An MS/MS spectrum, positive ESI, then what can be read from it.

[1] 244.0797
m/z 84.081   3 <C5H10N+ loss of C3H5NaO6>, 100.076   3 <C5H10NO+ loss of C3H5NaO5>, 110.072   1, 112.051   9, 114.092   3 <C6H12NO+ loss of C2H3NaO5>, 116.071   1 <C5H10NO2+ loss of C3H5NaO4>, 124.038   1 <C4H7NNaO2+ loss of C4H8O4>, 129.103   1, 134.060   1 <C8H8NO+ loss of H7NaO5>, 143.032   1 <C4H8NaO4+ loss of C4H7NO2>, 147.113   1, 152.071   5 <C8H10NO2+ loss of H5NaO4>, 166.050   3 <C8H8NO3+ loss of H7NaO3>, 180.065   1, 190.050   1, 196.060   1, 198.125   1, 203.053   3 <C6H12NaO6+ loss of C2H3N>, 208.060   2, 226.069   16 <C8H13NNaO5+ loss of H2O>, 227.103   1, 244.080   100 <C8H15NNaO6+ precursor>.
Result: Likely formula C8H15NO6 ([M+Na]+, ion C8H15NNaO6+). Class: Organooxygen compounds. RT 22 s.
Possible structures for C8H15NO6 [M+Na]+ (probability): N-Acetyl-D-Mannosamine, CC(=O)NC(C=O)C(O)C(O)C(O)CO 0.29; N-acetylglucosamine, CC(=O)NC1C(O)OC(CO)C(O)C1O 0.08; none of these 0.63

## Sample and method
Source: Mus musculus
Mass spectrometer: Q Exactive
Study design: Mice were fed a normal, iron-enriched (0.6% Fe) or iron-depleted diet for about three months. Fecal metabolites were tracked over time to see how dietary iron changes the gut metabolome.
Time: day 96
Treatment: iron-deficient diet
Material: feces
Extract: methanol-water (4:1)
Health: healthy
Method: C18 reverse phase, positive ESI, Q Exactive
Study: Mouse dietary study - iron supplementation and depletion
